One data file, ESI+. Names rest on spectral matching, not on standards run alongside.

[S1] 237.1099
m/z 51.9403=117|55.0159=355|57.0694=999 (C4H9+)|67.0546=142 (C5H7+)|68.9979=135 (C3HO2+)|83.0486=231 (C5H7O+)|83.0842=108|89.0603=149 (C4H9O2+)|95.0862=93 (C7H11+)|97.0623=127|107.0853=155 (C8H11+)|108.9630=187|111.0433=519 (C6H7O2+)|113.9409=137|113.9823=96|125.0598=181 (C7H9O2+)|135.0456=109|137.0219=136|152.9671=166|153.0542=223 (C8H9O3+ (loss of C5H8O))|163.0403=109|163.0742=157|167.1088=112|177.0892=184|181.0491=382 (C9H9O4+ (loss of C4H8))|182.0509=286|195.1016=389 (C11H15O3+ (loss of C2H2O))|209.1144=102.
Interpretation: Ion formula C13H17O4+; adduct and structure open. Retention time: 0.9 min.

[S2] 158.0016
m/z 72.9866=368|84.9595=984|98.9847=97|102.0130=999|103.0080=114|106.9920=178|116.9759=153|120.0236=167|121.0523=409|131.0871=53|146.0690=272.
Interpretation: Not annotated. Retention time: 1.0 min.

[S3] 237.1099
m/z 57.0699=999 (C4H9+)|69.0334=111 (C4H5O+)|71.0485=99 (C4H7O+)|83.0490=313 (C5H7O+)|83.0847=149 (C6H11+)|107.0494=160 (C7H7O+)|109.0283=255 (C6H5O2+)|111.0429=734|111.0809=252 (C7H11O+)|113.9623=116|124.9740=85|125.0242=90 (C6H5O3+)|125.0613=241|137.0229=121 (C7H5O3+)|149.0936=95|153.0550=155 (C8H9O3+ (loss of C5H8O))|154.0579=100|163.0363=131|163.1116=155 (C11H15O+ (loss of C2H2O3))|164.0796=113|181.0497=169 (C9H9O4+ (loss of C4H8))|181.1213=94|182.0540=84|191.1094=171|195.1008=263|195.9595=109|203.0669=81|219.1015=319 (C13H15O3+ (loss of H2O)).
Interpretation: Ion formula C13H17O4+; adduct and structure open. Retention time: 1.4 min.
Possible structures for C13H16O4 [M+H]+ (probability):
- 10% COc1cc2c(cc1OC)C(=O)CC(C)(C)O2
- 4% CC(=O)c1cc(O)c(O)c(C(=O)CC(C)C)c1 (in silico)
- 86% something else

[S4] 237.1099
m/z 57.0692=997 (C4H9+)|71.0849=138 (C5H11+)|81.0704=290 (C6H9+)|83.0488=215 (C5H7O+)|83.0852=286 (C6H11+)|97.0649=142 (C6H9O+)|107.0491=140 (C7H7O+)|109.0289=167 (C6H5O2+)|111.0442=999 (C6H7O2+)|111.0814=197 (C7H11O+)|120.0880=269|121.1019=224 (C9H13+)|125.0592=579 (C7H9O2+)|135.0440=265 (C8H7O2+)|137.0221=363|139.0396=226 (C7H7O3+ (loss of C6H10O))|140.9584=186|153.0546=490 (C8H9O3+ (loss of C5H8O))|163.0385=200 (C9H7O3+ (loss of C4H10O))|177.0915=204 (C11H13O2+ (loss of C2H4O2))|181.0498=682 (C9H9O4+ (loss of C4H8))|181.1178=144|191.1078=263 (C12H15O2+ (loss of CH2O2))|195.1032=397|195.9382=235|209.1191=279|219.1038=183|237.1119=257 (C13H17O4+ (precursor)).
Interpretation: Ion formula C13H17O4+; adduct and structure open. Retention time: 1.9 min.

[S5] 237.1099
m/z 55.0161=181|57.0696=999 (C4H9+)|67.0536=175 (C5H7+)|69.0702=229 (C5H9+)|81.0699=80 (C6H9+)|83.0501=202 (C5H7O+)|95.0845=96|97.0308=94|99.0812=134 (C6H11O+)|107.0494=226 (C7H7O+)|109.0289=174 (C6H5O2+)|111.0440=768 (C6H7O2+)|112.0453=93|121.1008=106 (C9H13+)|125.0939=109|135.0449=134 (C8H7O2+)|153.0557=403 (C8H9O3+ (loss of C5H8O))|154.0537=82|163.0408=107|163.1114=95 (C11H15O+ (loss of C2H2O3))|181.0491=393 (C9H9O4+ (loss of C4H8))|191.1065=203 (C12H15O2+ (loss of CH2O2))|192.1099=192|195.1020=598 (C11H15O3+ (loss of C2H2O))|196.1065=89|204.1122=119|205.1250=94|237.1123=199 (C13H17O4+ (precursor)).
Interpretation: Ion formula C13H17O4+; adduct and structure open. Retention time: 2.2 min.

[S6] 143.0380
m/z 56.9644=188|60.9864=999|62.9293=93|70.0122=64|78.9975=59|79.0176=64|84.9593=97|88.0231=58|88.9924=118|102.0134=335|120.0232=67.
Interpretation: Not annotated. Retention time: 2.2 min.

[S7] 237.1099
m/z 57.0702=880 (C4H9+)|69.0678=168|71.0848=131 (C5H11+)|83.0490=149 (C5H7O+)|97.0649=132 (C6H9O+)|107.0492=112 (C7H7O+)|111.0451=999 (C6H7O2+)|111.0810=185 (C7H11O+)|112.0477=139|113.9409=98|121.0979=95|129.0710=124 (C10H9+)|133.1051=114|135.0459=314|136.9215=126|137.0240=194 (C7H5O3+)|138.9630=126|139.1173=99|153.0552=300 (C8H9O3+ (loss of C5H8O))|154.0847=97|177.0918=145 (C11H13O2+ (loss of C2H4O2))|181.0489=229 (C9H9O4+ (loss of C4H8))|191.1056=141|195.1014=174 (C11H15O3+ (loss of C2H2O))|209.1193=529|211.1190=157|219.1003=373|237.1120=219 (C13H17O4+ (precursor)).
Interpretation: Ion formula C13H17O4+; adduct and structure open. Retention time: 2.3 min.

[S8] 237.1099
m/z 56.0590=97|57.0697=999 (C4H9+)|58.0722=156|71.0125=93 (C3H3O2+)|83.0501=127 (C5H7O+)|84.9592=77|93.0708=90 (C7H9+)|107.0492=109 (C7H7O+)|109.0289=83 (C6H5O2+)|110.9767=145|111.0445=631 (C6H7O2+)|112.0455=137|123.1145=99|125.0226=107 (C6H5O3+)|125.0608=73 (C7H9O2+)|135.0439=100 (C8H7O2+)|137.0244=73 (C7H5O3+)|151.0768=127|153.0552=213 (C8H9O3+ (loss of C5H8O))|154.0597=127|163.1109=80|176.0839=194 (C11H12O2+•)|181.0493=156 (C9H9O4+ (loss of C4H8))|191.1040=98|195.1016=262 (C11H15O3+ (loss of C2H2O))|209.1149=224|210.1223=76|220.1073=72.
Interpretation: Ion formula C13H17O4+; adduct and structure open. Retention time: 2.4 min.

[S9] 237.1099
m/z 51.9392=76|54.0410=96|57.0333=105 (C3H5O+)|57.0696=999 (C4H9+)|81.0694=123 (C6H9+)|83.0856=108 (C6H11+)|84.9591=115|89.0602=87 (C4H9O2+)|93.0687=119|109.0285=108 (C6H5O2+)|109.1008=92 (C8H13+)|111.0441=503 (C6H7O2+)|111.0804=102 (C7H11O+)|125.0240=85 (C6H5O3+)|135.0446=168 (C8H7O2+)|137.0227=92 (C7H5O3+)|150.0342=101|153.0550=148 (C8H9O3+ (loss of C5H8O))|154.9686=106|163.0395=118 (C9H7O3+ (loss of C4H10O))|163.1139=87|181.0487=326|191.1054=77|192.1098=106|195.1011=262 (C11H15O3+ (loss of C2H2O))|197.1058=105|209.1147=94|222.0865=75.
Interpretation: Ion formula C13H17O4+; adduct and structure open. Retention time: 2.5 min.

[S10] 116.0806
m/z 57.0330=68 (C3H5O+ (loss of CH5N3))|58.0647=759 (C3H8N+ (loss of CH2N2O))|59.0726=999|60.0554=84|60.0758=40|72.0551=94|98.0713=219 (C4H8N3+ (loss of H2O))|116.0821=49 (C4H10N3O+ (precursor)).
Interpretation: Ion formula probably C4H10N3O+. Retention time: 2.9 min.

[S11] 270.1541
m/z 86.0598=56 (C4H8NO+)|98.0593=42 (C5H8NO+)|141.0658=69 (C6H9N2O2+)|164.1182=41 (C9H14N3+)|165.1027=132 (C9H13N2O+)|182.1292=51 (C9H16N3O+ (loss of C2H4N2O2))|183.1138=185 (C9H15N2O2+ (loss of C2H5N3O))|210.1248=433 (C10H16N3O2+ (loss of CH4N2O))|211.1089=999 (C10H15N2O3+ (loss of CH5N3))|212.1115=107|236.1039=52|253.1297=50 (C11H17N4O3+ (loss of NH3))|270.1570=321 (C11H20N5O3+ (precursor)).
Interpretation: Ion formula C11H20N5O3+; adduct and structure open. Likely class: Carboxylic acids and derivatives. Retention time: 3.0 min.

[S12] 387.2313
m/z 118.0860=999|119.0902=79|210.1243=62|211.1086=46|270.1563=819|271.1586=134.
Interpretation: Unknown. Retention time: 3.0 min.

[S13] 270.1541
m/z 141.0660=52 (C6H9N2O2+)|165.1029=47 (C9H13N2O+)|210.1247=63 (C10H16N3O2+ (loss of CH4N2O))|211.1084=999 (C10H15N2O3+ (loss of CH5N3))|212.1114=124|270.1566=204 (C11H20N5O3+ (precursor)).
Interpretation: C11H20N5O3+; most likely C11H19N5O3 as [M+H]+. No structure assigned. Likely class: Carboxylic acids and derivatives. Retention time: 3.5 min.
Possible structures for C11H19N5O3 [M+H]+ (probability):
- 15% N=C(N)NCCCC1NC(=O)C2CC(O)CN2C1=O (in silico)
- 3% NC(N)=NCCCC1NC2CCC(C(=O)O)N2C1=O (in silico)
- 82% something else

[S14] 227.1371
m/z 61.0280=36 (C2H5O2+)|135.0915=309 (C8H11N2+ (loss of C3H8O3))|136.0978=58 (C5H14NO3+ (loss of C6H5N))|137.1063=30|149.1078=546 (C9H13N2+ (loss of C2H6O3))|150.1105=67|156.1026=24 (C8H14NO2+ (loss of C3H5NO))|163.1224=107 (C10H15N2+ (loss of CH2O2 + H2O))|165.1025=69 (C9H13N2O+ (loss of C2H6O2))|179.1180=142 (C10H15N2O+ (loss of CH4O2))|180.1206=31|191.1187=210 (C11H15N2O+ (loss of 2 H2O))|192.1200=42|209.1286=331 (C11H17N2O2+ (loss of H2O))|210.1327=46|227.1391=999 (C11H19N2O3+ (precursor)).
Interpretation: C11H19N2O3+; most likely C11H18N2O3 as [M+H]+. No structure assigned. Retention time: 3.5 min.

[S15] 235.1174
m/z 57.0697=128 (C4H9+)|70.0646=342 (C4H8N+)|71.0689=48|82.0530=134|83.0594=64|110.0712=999 (C5H8N3+)|111.0449=107 (C6H7O2+)|111.0766=62|154.0758=55|162.1022=199 (C9H12N3+ (loss of C2H3NO2))|166.0615=74 (C7H8N3O2+ (loss of C4H7N))|181.0494=75|191.1061=41|195.1012=51|207.1246=93 (C10H15N4O+ (loss of CO))|209.1152=47|235.1193=661 (C11H15N4O2+ (precursor)).
Interpretation: Ion formula C11H15N4O2+; adduct and structure open. Likely class: Carboxylic acids and derivatives. Retention time: 3.5 min.

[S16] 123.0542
m/z 53.0389=103 (C4H5+ (loss of C2H2N2O))|78.0336=344 (C5H4N+ (loss of CH3NO))|80.0495=999 (C5H6N+ (loss of HNCO))|81.0527=81|96.0441=87 (C5H6NO+ (loss of HCN))|123.0555=494 (C6H7N2O+ (precursor)).
Interpretation: C6H6N2O, seen as [M+H]+. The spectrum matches Nicotinamide, NC(=O)c1cccnc1 (MSI level 2). Retention time: 3.5 min.

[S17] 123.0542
m/z 53.0384=137 (C4H5+ (loss of C2H2N2O))|78.0338=271 (C5H4N+ (loss of CH3NO))|80.0495=999 (C5H6N+ (loss of HNCO))|81.0519=70|96.0451=53 (C5H6NO+ (loss of HCN))|106.0290=99 (C6H4NO+ (loss of NH3))|123.0554=466 (C6H7N2O+ (precursor)).
Interpretation: [M+H]+, C6H6N2O, NC(=O)c1cccnc1, Nicotinamide [level 2]. Retention time: 3.5 min.

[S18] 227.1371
m/z 61.0284=37 (C2H5O2+)|135.0917=278 (C8H11N2+ (loss of C3H8O3))|136.0970=61|149.1076=537 (C9H13N2+ (loss of C2H6O3))|150.1107=75|163.1224=123 (C10H15N2+ (loss of CH2O2 + H2O))|165.1033=47 (C9H13N2O+ (loss of C2H6O2))|179.1187=245 (C10H15N2O+ (loss of CH4O2))|180.1236=30|191.1186=164 (C11H15N2O+ (loss of 2 H2O))|192.1204=53|209.1290=365 (C11H17N2O2+ (loss of H2O))|210.1312=82|227.1392=999 (C11H19N2O3+ (precursor)).
Interpretation: C11H19N2O3+; most likely C11H18N2O3 as [M+H]+. No structure assigned. Retention time: 3.5 min.

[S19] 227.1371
m/z 61.0278=38 (C2H5O2+)|135.0916=317 (C8H11N2+ (loss of C3H8O3))|136.0965=82|149.1076=607 (C9H13N2+ (loss of C2H6O3))|150.1110=95|163.1230=142 (C10H15N2+ (loss of CH2O2 + H2O))|179.1186=153 (C10H15N2O+ (loss of CH4O2))|184.1096=40|191.1192=186 (C11H15N2O+ (loss of 2 H2O))|192.1204=45|209.1291=323 (C11H17N2O2+ (loss of H2O))|210.1311=105|227.1395=999 (C11H19N2O3+ (precursor)).
Interpretation: C11H19N2O3+; most likely C11H18N2O3 as [M+H]+. No structure assigned. Retention time: 3.6 min.

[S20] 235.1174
m/z 57.0698=119 (C4H9+)|70.0649=336 (C4H8N+)|82.0521=139|110.0713=999 (C5H8N3+)|111.0444=58 (C6H7O2+)|111.0752=67|153.0550=49|162.1026=168 (C9H12N3+ (loss of C2H3NO2))|166.0609=65 (C7H8N3O2+ (loss of C4H7N))|191.1068=42|207.1248=82 (C10H15N4O+ (loss of CO))|217.1095=73 (C11H13N4O+ (loss of H2O))|235.1194=658 (C11H15N4O2+ (precursor)).
Interpretation: Ion formula C11H15N4O2+; adduct and structure open. Retention time: 3.6 min.

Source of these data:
Organism: Streptomyces sp.
This injection: strain: CBMAI 2043; material: culture broth
Project: Endophytic Streptomyces sp. CBMAI 2043
